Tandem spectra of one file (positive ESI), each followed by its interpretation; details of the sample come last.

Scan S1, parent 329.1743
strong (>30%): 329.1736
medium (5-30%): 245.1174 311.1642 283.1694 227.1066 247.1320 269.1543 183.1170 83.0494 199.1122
Ion formula C20H25O4+; adduct and structure open. Confidence 1.00. Retention time: 500 s.
Annotated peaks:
83.0494 C5H7O+
183.1170 C14H15+
199.1122 C14H15O+
227.1066 C15H15O2+
245.1174 C15H17O3+ (loss of C5H8O)
247.1320 C15H19O3+ (loss of C5H6O)
269.1543 C18H21O2+ (loss of C2H4O2)
283.1694 C19H23O2+ (loss of CH2O2)
311.1642 C20H23O3+ (loss of H2O)
329.1736 C20H25O4+ precursor

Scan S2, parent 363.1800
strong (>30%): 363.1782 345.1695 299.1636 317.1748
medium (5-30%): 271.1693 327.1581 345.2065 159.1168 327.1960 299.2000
Likely formula C20H26O6 ([M+H]+, ion C20H27O6+). Confidence 0.92. Retention time: 501 s.
Annotated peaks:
159.1168 C12H15+
271.1693 C18H23O2+ (loss of C2H4O4)
299.1636 C19H23O3+ (loss of CH2O2 + H2O)
317.1748 C19H25O4+ (loss of CH2O2)
327.1581 C20H23O4+ (loss of 2 H2O)
345.1695 C20H25O5+ (loss of H2O)
363.1782 C20H27O6+ precursor

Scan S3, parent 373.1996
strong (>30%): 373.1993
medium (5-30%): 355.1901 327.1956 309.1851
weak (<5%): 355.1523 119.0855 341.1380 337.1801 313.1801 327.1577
Ion formula C22H29O5+; adduct and structure open. Confidence 1.00. Retention time: 502 s.
Annotated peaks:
119.0855 C9H11+
309.1851 C21H25O2+ (loss of CH2O2 + H2O)
313.1801 C20H25O3+ (loss of C2H4O2)
327.1956 C21H27O3+ (loss of CH2O2)
337.1801 C22H25O3+ (loss of 2 H2O)
355.1901 C22H27O4+ (loss of H2O)
373.1993 C22H29O5+ precursor

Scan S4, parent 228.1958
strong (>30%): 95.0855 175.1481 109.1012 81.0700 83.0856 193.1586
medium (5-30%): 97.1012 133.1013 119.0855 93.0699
Ion formula C13H26NO2+; adduct and structure open. Likely class: Fatty Acyls. Confidence 1.00. Retention time: 502 s.
Annotated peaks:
81.0700 C6H9+
83.0856 C6H11+
93.0699 C7H9+
95.0855 C7H11+
97.1012 C7H13+
109.1012 C8H13+
119.0855 C9H11+
133.1013 C10H13+ (loss of C3H13NO2)
175.1481 C13H19+ (loss of 2 H2O + NH3)
193.1586 C13H21O+ (loss of H2O + NH3)

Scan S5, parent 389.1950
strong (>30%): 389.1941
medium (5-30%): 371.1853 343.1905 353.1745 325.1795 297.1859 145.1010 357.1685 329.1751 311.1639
Ion formula C22H29O6+; adduct and structure open. Confidence 1.00. Retention time: 503 s.
Annotated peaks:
145.1010 C11H13+
297.1859 C20H25O2+ (loss of C2H4O4)
311.1639 C20H23O3+ (loss of C2H6O3)
325.1795 C21H25O3+ (loss of CH2O2 + H2O)
329.1751 C20H25O4+ (loss of C2H4O2)
343.1905 C21H27O4+ (loss of CH2O2)
353.1745 C22H25O4+ (loss of 2 H2O)
357.1685 C21H25O5+ (loss of CH4O)
371.1853 C22H27O5+ (loss of H2O)
389.1941 C22H29O6+ precursor

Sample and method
Source given for the study: environmental samples
Mass spectrometer: Q Exactive
Preparation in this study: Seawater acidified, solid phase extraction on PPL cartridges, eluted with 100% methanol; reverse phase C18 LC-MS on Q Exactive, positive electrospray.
Sample: material: dissolved organic matter from seawater (PPL extract); setting: oxycline; method: C18 reverse phase, Q Exactive, positive ESI; extract: solid phase extraction (PPL), methanol
Data set: Lab ETNP 2017 and 2018
